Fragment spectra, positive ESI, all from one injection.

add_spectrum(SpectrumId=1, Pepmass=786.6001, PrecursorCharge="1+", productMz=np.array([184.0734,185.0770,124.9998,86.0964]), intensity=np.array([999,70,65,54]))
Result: Fragments are those of a phosphatidylcholine. Mass fits PC 36:2, C44H84NO8P, as [M+H]+. Sum composition; the individual chains are not resolved. tR 11.9 min. Collision energy 35.
Assigned peaks: m/z 86.0964 C5H12N+ | m/z 124.9998 C2H6O4P+ | m/z 184.0734 C5H15NO4P+

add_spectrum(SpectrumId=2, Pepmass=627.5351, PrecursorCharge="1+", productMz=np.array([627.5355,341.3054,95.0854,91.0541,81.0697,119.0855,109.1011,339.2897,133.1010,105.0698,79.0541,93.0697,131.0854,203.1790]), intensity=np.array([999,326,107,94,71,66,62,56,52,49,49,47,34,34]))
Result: Composition C41H71O4+; not identified further. tR 11.9 min. Collision energy 35.
Assigned peaks: m/z 79.0541 C6H7+ | m/z 81.0697 C6H9+ | m/z 91.0541 C7H7+ | m/z 93.0697 C7H9+ | m/z 95.0854 C7H11+ | m/z 105.0698 C8H9+ | m/z 109.1011 C8H13+ | m/z 119.0855 C9H11+ | m/z 131.0854 C10H11+ | m/z 133.1010 C10H13+ | m/z 203.1790 C15H23+ | m/z 339.2897 C21H39O3+ | m/z 341.3054 C21H41O3+ | m/z 627.5355 precursor

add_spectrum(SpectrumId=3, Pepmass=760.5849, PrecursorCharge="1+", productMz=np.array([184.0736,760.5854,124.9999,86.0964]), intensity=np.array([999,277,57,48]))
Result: Likely formula C42H82NO8P ([M+H]+, ion C42H83NO8P+). Class: Glycerophospholipids. tR 11.9 min. Collision energy 35.
Assigned peaks: m/z 86.0964 C5H12N+ | m/z 124.9999 C2H6O4P+ | m/z 184.0736 C5H15NO4P+ | m/z 760.5854 precursor

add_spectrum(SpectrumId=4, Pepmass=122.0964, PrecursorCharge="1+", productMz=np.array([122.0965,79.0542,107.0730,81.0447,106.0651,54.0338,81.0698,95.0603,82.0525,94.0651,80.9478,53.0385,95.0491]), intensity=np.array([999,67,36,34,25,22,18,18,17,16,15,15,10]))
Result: Likely formula C8H11N ([M+H]+, ion C8H12N+). Class: Pyridines and derivatives. tR 11.9 min. Collision energy 35.
Ranked candidates for C8H11N [M+H]+: 0.46 2,4,6-Trimethylpyridine, Cc1cc(C)nc(C)c1 | 0.06 2,3,6-trimethylpyridine, Cc1ccc(C)c(C)n1 | 0.48 other
Assigned peaks: m/z 53.0385 C4H5+ (loss of C4H7N) | m/z 54.0338 C3H4N+ (loss of C5H8) | m/z 79.0542 C6H7+ (loss of C2H5N) | m/z 81.0698 C6H9+ (loss of C2H3N) | m/z 94.0651 C6H8N+ (loss of C2H4) | m/z 106.0651 C7H8N+ (loss of CH4) | m/z 107.0730 C7H9N+• | m/z 122.0965 precursor

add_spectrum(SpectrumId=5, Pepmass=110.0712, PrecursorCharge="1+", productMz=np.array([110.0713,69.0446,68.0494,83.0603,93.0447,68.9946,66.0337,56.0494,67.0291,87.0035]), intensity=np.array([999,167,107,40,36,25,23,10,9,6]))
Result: Composition C5H8N3+; not identified further. tR 11.9 min. Collision energy 35.
Assigned peaks: m/z 56.0494 C3H6N+ (loss of C2H2N2) | m/z 66.0337 C4H4N+ (loss of CH4N2) | m/z 67.0291 C3H3N2+ (loss of C2H5N) | m/z 68.0494 C4H6N+ (loss of CH2N2) | m/z 69.0446 C3H5N2+ (loss of C2H3N) | m/z 83.0603 C4H7N2+ (loss of HCN) | m/z 93.0447 C5H5N2+ (loss of NH3) | m/z 110.0713 precursor

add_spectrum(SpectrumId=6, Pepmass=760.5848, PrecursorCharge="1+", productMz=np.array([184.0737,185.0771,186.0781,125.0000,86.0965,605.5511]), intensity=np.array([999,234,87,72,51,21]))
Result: Lipid: PC 34:1 (C42H82NO8P, [M+H]+). tR 11.9 min. Collision energy 35.
Assigned peaks: m/z 86.0965 C5H12N+ | m/z 125.0000 C2H6O4P+ | m/z 184.0737 C5H15NO4P+

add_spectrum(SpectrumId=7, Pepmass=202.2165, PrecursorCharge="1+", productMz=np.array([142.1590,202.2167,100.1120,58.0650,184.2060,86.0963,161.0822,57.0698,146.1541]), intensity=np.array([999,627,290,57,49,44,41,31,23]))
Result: Likely formula C12H27NO ([M+H]+, ion C12H28NO+). tR 11.9 min. Collision energy 35.
Ranked candidates for C12H27NO [M+H]+: 0.17 4-(dibutylamino)butan-2-ol, CCCCN(CCCC)CCC(C)O (in silico) | 0.83 other
Assigned peaks: m/z 58.0650 C3H8N+ | m/z 86.0963 C5H12N+ | m/z 100.1120 C6H14N+ | m/z 142.1590 C9H20N+ (loss of C3H8O) | m/z 184.2060 C12H26N+ (loss of H2O) | m/z 202.2167 precursor

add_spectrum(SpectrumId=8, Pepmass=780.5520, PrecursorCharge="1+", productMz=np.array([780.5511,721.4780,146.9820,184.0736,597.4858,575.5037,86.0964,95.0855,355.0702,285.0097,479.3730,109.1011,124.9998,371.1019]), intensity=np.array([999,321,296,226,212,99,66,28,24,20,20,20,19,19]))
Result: Likely formula C42H80NO8P ([M+Na]+, ion C42H80NNaO8P+). tR 11.9 min. Collision energy 35.
Assigned peaks: m/z 86.0964 C5H12N+ | m/z 95.0855 C7H11+ | m/z 109.1011 C8H13+ | m/z 146.9820 C2H5NaO4P+ | m/z 479.3730 C29H51O5+ | m/z 575.5037 C37H67O4+ | m/z 721.4780 C39H71NaO8P+ (loss of C3H9N) | m/z 780.5511 precursor

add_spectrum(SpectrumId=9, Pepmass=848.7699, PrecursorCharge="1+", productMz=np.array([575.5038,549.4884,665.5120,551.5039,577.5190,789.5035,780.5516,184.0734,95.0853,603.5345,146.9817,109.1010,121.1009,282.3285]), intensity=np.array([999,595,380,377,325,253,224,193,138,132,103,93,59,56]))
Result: triacylglycerol; TG 50:2; C53H98O6; [M+NH4]+. Only the total of carbons and double bonds is known. tR 11.9 min. Collision energy 35.
Assigned peaks: m/z 95.0853 C7H11+ | m/z 109.1010 C8H13+ | m/z 121.1009 C9H13+ | m/z 549.4884 C35H65O4+ | m/z 551.5039 C35H67O4+ | m/z 575.5038 C37H67O4+ | m/z 577.5190 C37H69O4+ | m/z 603.5345 C39H71O4+

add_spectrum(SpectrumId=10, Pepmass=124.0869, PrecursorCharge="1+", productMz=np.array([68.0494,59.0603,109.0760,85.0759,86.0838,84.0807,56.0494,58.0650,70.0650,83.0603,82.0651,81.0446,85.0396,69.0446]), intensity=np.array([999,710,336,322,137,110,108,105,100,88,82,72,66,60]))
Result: Composition C6H10N3+; not identified further. tR 11.9 min. Collision energy 35.
Assigned peaks: m/z 56.0494 C3H6N+ (loss of C3H4N2) | m/z 58.0650 C3H8N+ (loss of C3H2N2) | m/z 59.0603 C2H7N2+ (loss of C4H3N) | m/z 68.0494 C4H6N+ (loss of C2H4N2) | m/z 69.0446 C3H5N2+ (loss of C3H5N) | m/z 70.0650 C4H8N+ (loss of C2H2N2) | m/z 81.0446 C4H5N2+ (loss of C2H5N) | m/z 82.0651 C5H8N+ (loss of CH2N2) | m/z 83.0603 C4H7N2+ (loss of C2H3N) | m/z 84.0807 C5H10N+ (loss of CN2) | m/z 85.0759 C4H9N2+ (loss of C2HN)

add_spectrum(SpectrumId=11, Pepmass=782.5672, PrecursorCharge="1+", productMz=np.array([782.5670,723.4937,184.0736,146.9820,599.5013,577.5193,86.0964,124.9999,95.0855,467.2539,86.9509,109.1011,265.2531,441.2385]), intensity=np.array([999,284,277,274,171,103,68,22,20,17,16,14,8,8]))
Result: Composition C42H82NNaO8P+; not identified further. Class: Glycerophospholipids. tR 11.9 min. Collision energy 35.
Assigned peaks: m/z 86.0964 C5H12N+ | m/z 95.0855 C7H11+ | m/z 109.1011 C8H13+ | m/z 146.9820 C2H5NaO4P+ | m/z 467.2539 C23H41NaO6P+ | m/z 577.5193 C37H69O4+ | m/z 723.4937 C39H73NaO8P+ (loss of C3H9N) | m/z 782.5670 precursor

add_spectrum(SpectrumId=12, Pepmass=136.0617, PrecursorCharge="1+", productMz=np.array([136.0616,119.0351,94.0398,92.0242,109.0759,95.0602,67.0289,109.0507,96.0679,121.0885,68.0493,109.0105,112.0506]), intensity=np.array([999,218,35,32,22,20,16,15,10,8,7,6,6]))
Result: Level 2: Adenine | C5H5N5 | [M+H]+ | Nc1ncnc2[nH]cnc12 No standard was run, so an isomer is possible. Belongs to Organoheterocyclic compounds > Imidazopyrimidines. tR 11.9 min. Collision energy 35.
Assigned peaks: m/z 67.0289 C3H3N2+ (loss of C2H3N3) | m/z 92.0242 C4H2N3+ (loss of CH4N2) | m/z 94.0398 C4H4N3+ (loss of CH2N2) | m/z 109.0507 C4H5N4+ (loss of HCN) | m/z 119.0351 C5H3N4+ (loss of NH3) | m/z 136.0616 precursor

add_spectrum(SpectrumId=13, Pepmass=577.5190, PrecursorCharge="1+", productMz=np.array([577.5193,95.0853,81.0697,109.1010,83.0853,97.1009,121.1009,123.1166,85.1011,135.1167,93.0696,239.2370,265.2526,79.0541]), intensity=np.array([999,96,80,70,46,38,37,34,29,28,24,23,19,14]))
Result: Composition C37H69O4+; not identified further. Class: Glycerolipids. tR 11.9 min. Collision energy 35.
Assigned peaks: m/z 79.0541 C6H7+ | m/z 81.0697 C6H9+ | m/z 83.0853 C6H11+ | m/z 85.1011 C6H13+ | m/z 93.0696 C7H9+ | m/z 95.0853 C7H11+ | m/z 97.1009 C7H13+ | m/z 109.1010 C8H13+ | m/z 121.1009 C9H13+ | m/z 123.1166 C9H15+ | m/z 135.1167 C10H15+ | m/z 239.2370 C16H31O+ | m/z 265.2526 C18H33O+ | m/z 577.5193 precursor

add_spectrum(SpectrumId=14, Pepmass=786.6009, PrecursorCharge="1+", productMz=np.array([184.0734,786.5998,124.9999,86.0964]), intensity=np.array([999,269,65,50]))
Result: Composition C44H85NO8P+; not identified further. Class: Glycerophospholipids. tR 11.9 min. Collision energy 35.
Assigned peaks: m/z 86.0964 C5H12N+ | m/z 124.9999 C2H6O4P+ | m/z 184.0734 C5H15NO4P+ | m/z 786.5998 precursor

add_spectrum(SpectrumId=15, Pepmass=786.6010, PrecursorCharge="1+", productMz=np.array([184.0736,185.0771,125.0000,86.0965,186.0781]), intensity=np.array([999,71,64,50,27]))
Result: Fragments are those of a phosphatidylcholine. Mass fits PC 36:2, C44H84NO8P, as [M+H]+. Only the total of carbons and double bonds is known. tR 12.0 min. Collision energy 35.
Assigned peaks: m/z 86.0965 C5H12N+ | m/z 125.0000 C2H6O4P+ | m/z 184.0736 C5H15NO4P+

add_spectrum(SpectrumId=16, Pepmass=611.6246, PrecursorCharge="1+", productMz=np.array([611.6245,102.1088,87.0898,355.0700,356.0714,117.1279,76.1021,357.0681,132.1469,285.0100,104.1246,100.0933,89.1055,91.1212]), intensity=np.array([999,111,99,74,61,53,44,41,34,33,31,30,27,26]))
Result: Unassigned. tR 12.0 min. Collision energy 35.

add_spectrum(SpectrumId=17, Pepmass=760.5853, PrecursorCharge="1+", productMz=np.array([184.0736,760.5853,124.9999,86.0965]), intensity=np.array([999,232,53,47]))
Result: Likely formula C42H82NO8P ([M+H]+, ion C42H83NO8P+). tR 12.0 min. Collision energy 35.
Assigned peaks: m/z 86.0965 C5H12N+ | m/z 124.9999 C2H6O4P+ | m/z 184.0736 C5H15NO4P+ | m/z 760.5853 precursor

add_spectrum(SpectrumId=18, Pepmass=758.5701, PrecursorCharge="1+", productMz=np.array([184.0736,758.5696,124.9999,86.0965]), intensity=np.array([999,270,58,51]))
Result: [M+H]+ of PC 34:2, C42H80NO8P. tR 12.0 min. Collision energy 35.
Assigned peaks: m/z 86.0965 C5H12N+ | m/z 124.9999 C2H6O4P+ | m/z 184.0736 C5H15NO4P+ | m/z 758.5696 precursor

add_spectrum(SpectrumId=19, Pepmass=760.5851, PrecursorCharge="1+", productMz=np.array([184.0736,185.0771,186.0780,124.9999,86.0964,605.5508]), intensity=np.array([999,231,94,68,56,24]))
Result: Level 3: PC 34:1 | C42H82NO8P | [M+H]+. tR 12.0 min. Collision energy 35.
Assigned peaks: m/z 86.0964 C5H12N+ | m/z 124.9999 C2H6O4P+ | m/z 184.0736 C5H15NO4P+

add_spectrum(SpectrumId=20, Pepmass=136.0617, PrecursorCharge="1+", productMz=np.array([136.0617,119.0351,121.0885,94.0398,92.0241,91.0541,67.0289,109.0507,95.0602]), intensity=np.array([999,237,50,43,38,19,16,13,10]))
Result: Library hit: Adenine; C5H5N5; [M+H]+; Nc1ncnc2[nH]cnc12. Compound class: Imidazopyrimidines. tR 12.0 min. Collision energy 35.
Assigned peaks: m/z 67.0289 C3H3N2+ (loss of C2H3N3) | m/z 92.0241 C4H2N3+ (loss of CH4N2) | m/z 94.0398 C4H4N3+ (loss of CH2N2) | m/z 109.0507 C4H5N4+ (loss of HCN) | m/z 119.0351 C5H3N4+ (loss of NH3) | m/z 136.0617 precursor

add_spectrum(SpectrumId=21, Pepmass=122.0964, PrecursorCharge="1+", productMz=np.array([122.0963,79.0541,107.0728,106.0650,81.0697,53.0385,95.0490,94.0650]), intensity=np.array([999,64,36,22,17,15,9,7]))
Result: Likely formula C8H11N ([M+H]+, ion C8H12N+). Class: Pyridines and derivatives. tR 12.0 min. Collision energy 35.
Ranked candidates for C8H11N [M+H]+: 0.41 2,4,6-Trimethylpyridine, Cc1cc(C)nc(C)c1 | 0.06 2,3,6-trimethylpyridine, Cc1ccc(C)c(C)n1 | 0.53 other
Assigned peaks: m/z 53.0385 C4H5+ (loss of C4H7N) | m/z 79.0541 C6H7+ (loss of C2H5N) | m/z 81.0697 C6H9+ (loss of C2H3N) | m/z 94.0650 C6H8N+ (loss of C2H4) | m/z 106.0650 C7H8N+ (loss of CH4) | m/z 107.0728 C7H9N+• | m/z 122.0963 precursor

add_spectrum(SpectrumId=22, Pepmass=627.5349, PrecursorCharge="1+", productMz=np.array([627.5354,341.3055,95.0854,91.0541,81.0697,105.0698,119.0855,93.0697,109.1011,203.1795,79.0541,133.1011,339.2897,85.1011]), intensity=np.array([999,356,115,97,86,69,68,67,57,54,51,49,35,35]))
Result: Composition C41H71O4+; not identified further. Class: Glycerolipids. tR 12.0 min. Collision energy 35.
Assigned peaks: m/z 79.0541 C6H7+ | m/z 81.0697 C6H9+ | m/z 85.1011 C6H13+ | m/z 91.0541 C7H7+ | m/z 93.0697 C7H9+ | m/z 95.0854 C7H11+ | m/z 105.0698 C8H9+ | m/z 109.1011 C8H13+ | m/z 119.0855 C9H11+ | m/z 133.1011 C10H13+ | m/z 203.1795 C15H23+ | m/z 339.2897 C21H39O3+ | m/z 341.3055 C21H41O3+ | m/z 627.5354 precursor

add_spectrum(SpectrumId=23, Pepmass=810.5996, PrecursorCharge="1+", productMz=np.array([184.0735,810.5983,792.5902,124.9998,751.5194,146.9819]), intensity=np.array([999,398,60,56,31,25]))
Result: Likely formula C46H84NO8P ([M+H]+, ion C46H85NO8P+). Class: Glycerophospholipids. tR 12.0 min. Collision energy 35.
Assigned peaks: m/z 124.9998 C2H6O4P+ | m/z 184.0735 C5H15NO4P+ | m/z 792.5902 C46H83NO7P+ (loss of H2O) | m/z 810.5983 precursor

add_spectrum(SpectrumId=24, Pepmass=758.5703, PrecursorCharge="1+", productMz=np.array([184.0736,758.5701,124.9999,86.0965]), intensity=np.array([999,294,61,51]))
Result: [M+H]+ of PC 34:2, C42H80NO8P. tR 12.0 min. Collision energy 35.
Assigned peaks: m/z 86.0965 C5H12N+ | m/z 124.9999 C2H6O4P+ | m/z 184.0736 C5H15NO4P+ | m/z 758.5701 precursor

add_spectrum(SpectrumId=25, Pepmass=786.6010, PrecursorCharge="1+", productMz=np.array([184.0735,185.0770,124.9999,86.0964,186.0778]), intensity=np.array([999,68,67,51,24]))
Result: phosphatidylcholine; PC 36:2; C44H84NO8P; [M+H]+. tR 12.0 min. Collision energy 35.
Assigned peaks: m/z 86.0964 C5H12N+ | m/z 124.9999 C2H6O4P+ | m/z 184.0735 C5H15NO4P+

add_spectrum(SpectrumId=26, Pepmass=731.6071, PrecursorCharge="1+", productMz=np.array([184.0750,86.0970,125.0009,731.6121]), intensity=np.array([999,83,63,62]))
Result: Composition C41H84N2O6P+; not identified further. tR 12.0 min. Collision energy 35.
Assigned peaks: m/z 86.0970 C5H12N+ | m/z 184.0750 C12H10NO+ | m/z 731.6121 precursor

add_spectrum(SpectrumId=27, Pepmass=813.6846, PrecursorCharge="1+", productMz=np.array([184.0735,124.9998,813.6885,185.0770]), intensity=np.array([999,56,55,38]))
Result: Likely formula C47H93N2O6P ([M+H]+, ion C47H94N2O6P+). Class: Sphingolipids. tR 12.0 min. Collision energy 35.
Assigned peaks: m/z 124.9998 C2H6O4P+ | m/z 184.0735 C5H15NO4P+ | m/z 813.6885 precursor

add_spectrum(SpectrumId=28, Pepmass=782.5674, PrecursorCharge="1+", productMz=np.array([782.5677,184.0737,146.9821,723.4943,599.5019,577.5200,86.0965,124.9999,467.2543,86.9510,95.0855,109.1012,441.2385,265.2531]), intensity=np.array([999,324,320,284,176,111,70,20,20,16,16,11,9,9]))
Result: Composition C42H82NNaO8P+; not identified further. Class: Glycerophospholipids. tR 12.0 min. Collision energy 35.
Assigned peaks: m/z 86.0965 C5H12N+ | m/z 95.0855 C7H11+ | m/z 146.9821 C2H5NaO4P+ | m/z 467.2543 C23H41NaO6P+ | m/z 577.5200 C37H69O4+ | m/z 723.4943 C39H73NaO8P+ (loss of C3H9N) | m/z 782.5677 precursor

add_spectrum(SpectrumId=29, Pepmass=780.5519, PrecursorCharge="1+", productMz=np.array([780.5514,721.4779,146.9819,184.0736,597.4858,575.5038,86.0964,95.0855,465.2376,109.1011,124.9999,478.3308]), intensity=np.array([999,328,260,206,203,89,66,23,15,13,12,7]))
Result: Likely formula C42H80NO8P ([M+Na]+, ion C42H80NNaO8P+). tR 12.0 min. Collision energy 35.
Assigned peaks: m/z 86.0964 C5H12N+ | m/z 95.0855 C7H11+ | m/z 146.9819 C2H5NaO4P+ | m/z 465.2376 C23H39NaO6P+ | m/z 575.5038 C37H67O4+ | m/z 721.4779 C39H71NaO8P+ (loss of C3H9N) | m/z 780.5514 precursor

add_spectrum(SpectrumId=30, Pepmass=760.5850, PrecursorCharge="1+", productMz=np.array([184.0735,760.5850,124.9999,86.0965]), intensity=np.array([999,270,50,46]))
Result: Likely formula C42H82NO8P ([M+H]+, ion C42H83NO8P+). tR 12.0 min. Collision energy 35.
Assigned peaks: m/z 86.0965 C5H12N+ | m/z 124.9999 C2H6O4P+ | m/z 184.0735 C5H15NO4P+ | m/z 760.5850 precursor

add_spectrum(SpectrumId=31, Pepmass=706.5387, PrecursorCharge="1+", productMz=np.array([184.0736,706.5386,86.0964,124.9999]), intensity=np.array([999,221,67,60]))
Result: Likely formula C38H76NO8P ([M+H]+, ion C38H77NO8P+). Class: Glycerophospholipids. tR 12.0 min. Collision energy 35.
Assigned peaks: m/z 86.0964 C5H12N+ | m/z 124.9999 C2H6O4P+ | m/z 184.0736 C5H15NO4P+ | m/z 706.5386 precursor

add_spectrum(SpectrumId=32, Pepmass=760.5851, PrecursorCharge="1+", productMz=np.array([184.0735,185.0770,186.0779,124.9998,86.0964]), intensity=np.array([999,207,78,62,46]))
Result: PC 34:1, C42H82NO8P, [M+H]+; phosphatidylcholine by its class-specific fragments. Only the total of carbons and double bonds is known. tR 12.1 min. Collision energy 35.
Assigned peaks: m/z 86.0964 C5H12N+ | m/z 124.9998 C2H6O4P+ | m/z 184.0735 C5H15NO4P+

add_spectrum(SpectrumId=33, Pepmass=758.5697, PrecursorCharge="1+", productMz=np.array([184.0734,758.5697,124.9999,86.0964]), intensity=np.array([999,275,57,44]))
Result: [M+H]+ of PC 34:2, C42H80NO8P. tR 12.1 min. Collision energy 35.
Assigned peaks: m/z 86.0964 C5H12N+ | m/z 124.9999 C2H6O4P+ | m/z 184.0734 C5H15NO4P+ | m/z 758.5697 precursor

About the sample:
Species: Homo sapiens
Mass spectrometer: Thermo Orbitrap Fusion Lumos Tribrid
Material: pre-infusion CD19 CAR-T cells
Method: reversed-phase positive mode
Clinical group: leukemia
Sample: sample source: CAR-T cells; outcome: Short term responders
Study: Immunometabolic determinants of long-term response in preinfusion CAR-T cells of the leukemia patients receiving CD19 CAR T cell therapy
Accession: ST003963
